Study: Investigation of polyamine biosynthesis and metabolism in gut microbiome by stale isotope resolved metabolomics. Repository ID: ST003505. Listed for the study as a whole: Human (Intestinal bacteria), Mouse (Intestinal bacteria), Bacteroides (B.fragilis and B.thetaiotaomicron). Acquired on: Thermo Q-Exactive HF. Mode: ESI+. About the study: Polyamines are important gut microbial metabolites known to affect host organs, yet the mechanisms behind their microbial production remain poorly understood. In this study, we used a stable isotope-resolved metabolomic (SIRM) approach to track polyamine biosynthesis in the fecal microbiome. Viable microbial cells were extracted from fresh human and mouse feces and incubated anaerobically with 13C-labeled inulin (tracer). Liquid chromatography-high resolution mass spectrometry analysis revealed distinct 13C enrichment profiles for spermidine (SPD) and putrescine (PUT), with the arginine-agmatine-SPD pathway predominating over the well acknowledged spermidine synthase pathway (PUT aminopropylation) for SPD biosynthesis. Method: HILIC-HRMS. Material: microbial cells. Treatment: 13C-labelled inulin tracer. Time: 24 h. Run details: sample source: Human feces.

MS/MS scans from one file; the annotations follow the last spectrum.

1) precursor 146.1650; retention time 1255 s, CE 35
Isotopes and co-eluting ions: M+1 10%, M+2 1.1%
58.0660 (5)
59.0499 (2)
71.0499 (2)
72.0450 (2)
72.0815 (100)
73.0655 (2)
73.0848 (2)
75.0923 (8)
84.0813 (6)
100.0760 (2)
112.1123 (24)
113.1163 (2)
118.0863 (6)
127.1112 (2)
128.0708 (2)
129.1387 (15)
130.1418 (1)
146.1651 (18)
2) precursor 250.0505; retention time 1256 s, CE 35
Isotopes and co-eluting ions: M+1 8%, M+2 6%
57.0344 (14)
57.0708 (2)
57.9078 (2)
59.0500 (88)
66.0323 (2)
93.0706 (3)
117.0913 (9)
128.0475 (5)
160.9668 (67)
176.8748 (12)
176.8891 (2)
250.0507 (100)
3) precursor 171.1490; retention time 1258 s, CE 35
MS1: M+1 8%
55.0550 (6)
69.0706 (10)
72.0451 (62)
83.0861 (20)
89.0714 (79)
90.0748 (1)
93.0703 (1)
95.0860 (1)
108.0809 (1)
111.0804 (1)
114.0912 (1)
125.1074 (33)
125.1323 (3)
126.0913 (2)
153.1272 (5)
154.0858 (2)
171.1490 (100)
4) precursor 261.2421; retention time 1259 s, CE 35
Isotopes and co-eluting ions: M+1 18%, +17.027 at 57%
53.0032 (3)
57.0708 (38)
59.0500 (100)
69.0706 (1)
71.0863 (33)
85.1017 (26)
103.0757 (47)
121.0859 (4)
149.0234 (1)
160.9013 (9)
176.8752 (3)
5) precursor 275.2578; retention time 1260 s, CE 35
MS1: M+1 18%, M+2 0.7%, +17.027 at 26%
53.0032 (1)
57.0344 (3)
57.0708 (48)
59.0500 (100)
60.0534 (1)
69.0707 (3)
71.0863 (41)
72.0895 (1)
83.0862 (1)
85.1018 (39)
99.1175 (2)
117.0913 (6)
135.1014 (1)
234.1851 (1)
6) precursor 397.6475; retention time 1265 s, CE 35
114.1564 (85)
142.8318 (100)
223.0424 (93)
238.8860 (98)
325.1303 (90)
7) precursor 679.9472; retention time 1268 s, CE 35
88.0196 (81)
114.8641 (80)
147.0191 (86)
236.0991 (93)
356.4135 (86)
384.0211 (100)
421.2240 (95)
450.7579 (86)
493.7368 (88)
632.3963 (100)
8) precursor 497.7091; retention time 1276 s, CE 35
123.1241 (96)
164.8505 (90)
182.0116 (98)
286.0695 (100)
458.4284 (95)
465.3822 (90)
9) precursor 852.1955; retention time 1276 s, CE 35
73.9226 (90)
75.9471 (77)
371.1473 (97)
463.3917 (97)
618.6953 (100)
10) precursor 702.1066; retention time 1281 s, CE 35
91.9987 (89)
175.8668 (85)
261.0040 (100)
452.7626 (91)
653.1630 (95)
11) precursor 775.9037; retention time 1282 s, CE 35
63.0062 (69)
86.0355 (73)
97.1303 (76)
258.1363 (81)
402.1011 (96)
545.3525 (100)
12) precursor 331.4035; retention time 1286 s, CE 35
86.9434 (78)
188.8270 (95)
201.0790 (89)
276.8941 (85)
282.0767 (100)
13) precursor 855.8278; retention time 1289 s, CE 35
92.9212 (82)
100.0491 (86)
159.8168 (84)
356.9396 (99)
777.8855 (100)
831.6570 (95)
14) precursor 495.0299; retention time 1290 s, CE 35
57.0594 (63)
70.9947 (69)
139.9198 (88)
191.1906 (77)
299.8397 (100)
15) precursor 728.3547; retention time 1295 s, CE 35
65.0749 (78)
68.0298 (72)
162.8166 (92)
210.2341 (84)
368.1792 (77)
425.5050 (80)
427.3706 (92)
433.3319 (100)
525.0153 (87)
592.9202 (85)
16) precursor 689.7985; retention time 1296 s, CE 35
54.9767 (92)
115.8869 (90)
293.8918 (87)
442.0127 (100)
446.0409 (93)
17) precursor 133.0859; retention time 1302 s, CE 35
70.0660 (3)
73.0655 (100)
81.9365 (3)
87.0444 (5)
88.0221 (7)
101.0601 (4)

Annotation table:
1 (146.1650): Level 2: spermidine | C7H19N3 | [M+H]+ | NCCCCNCCCN Regioisomers cannot be ruled out by MS2. (Organonitrogen compounds).
Peak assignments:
  m/z 146.1651 precursor
  m/z 129.1387 C7H17N2+ (loss of NH3)
  m/z 75.0923 C3H11N2+ (loss of C4H9N)
  m/z 72.0815 C4H10N+ from *CCCCN
  m/z 58.0660 C3H8N+ (loss of C4H12N2)
2 (250.0505): Ion formula C7H17KNO4S+; adduct and structure open. Another ion of the same compound would help confirm this. Estimated probability 0.93.
Peak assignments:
  m/z 250.0507 precursor
  m/z 160.9668 C3H6KO3S+ (loss of C4H11NO)
  m/z 128.0475 C4H11KNO+
  m/z 117.0913 C6H13O2+
  m/z 59.0500 C3H7O+
  m/z 57.0344 C3H5O+
3 (171.1490): Likely formula C9H18N2O ([M+H]+, ion C9H19N2O+). Estimated probability 0.87.
Peak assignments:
  m/z 171.1490 precursor
  m/z 125.1074 C7H13N2+ (loss of C2H6O)
  m/z 89.0714 C3H9N2O+ (loss of C6H10)
  m/z 83.0861 C6H11+ (loss of C3H8N2O)
  m/z 72.0451 C3H6NO+ (loss of C6H13N)
  m/z 69.0706 C5H9+
  m/z 55.0550 C4H7+
Possible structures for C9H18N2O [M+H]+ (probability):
  3-Cyclohexyl-1,1-dimethylurea, CN(C)C(=O)NC1CCCCC1 27%
  none of these 73%
4 (261.2421): Likely formula C15H32O3 ([M+H]+, ion C15H33O3+). Likely class: Organooxygen compounds. Estimated probability 0.96.
Peak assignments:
  m/z 121.0859 C5H13O3+
  m/z 103.0757 C5H11O2+
  m/z 85.1017 C6H13+
  m/z 71.0863 C5H11+
  m/z 59.0500 C3H7O+
  m/z 57.0708 C4H9+
Possible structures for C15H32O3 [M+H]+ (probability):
  1-[2-(2-methoxyethoxy)ethoxy]decane, CCCCCCCCCCOCCOCCOC 41%
  none of these 59%
5 (275.2578): Likely formula C16H34O3 ([M+H]+, ion C16H35O3+).
Peak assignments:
  m/z 117.0913 C6H13O2+
  m/z 85.1018 C6H13+
  m/z 71.0863 C5H11+
  m/z 59.0500 C3H7O+
  m/z 57.0708 C4H9+
Possible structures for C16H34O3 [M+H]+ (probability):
  1-(1-decoxypropan-2-yloxy)propan-2-ol, CCCCCCCCCCOCC(C)OCC(C)O 11%
  CC(C)CCCC(C)CCOCC(C)OCC(C)O (in silico) 8%
  none of these 81%
6 (397.6475): Unknown.
7 (679.9472): Not annotated.
8 (497.7091): Not annotated.
9 (852.1955): Not annotated.
10 (702.1066): Not annotated.
11 (775.9037): No confident match or formula.
12 (331.4035): No confident match or formula.
13 (855.8278): Not annotated.
14 (495.0299): Not annotated.
15 (728.3547): No annotation.
16 (689.7985): Not annotated.
17 (133.0859): Likely formula C6H12O3 ([M+H]+, ion C6H13O3+).
Peak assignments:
  m/z 87.0444 C4H7O2+ (loss of C2H6O)
  m/z 73.0655 C4H9O+ (loss of C2H4O2)
Possible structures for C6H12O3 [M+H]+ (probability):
  Propylene glycol methyl ether acetate, COCC(C)OC(C)=O 36%
  none of these 64%
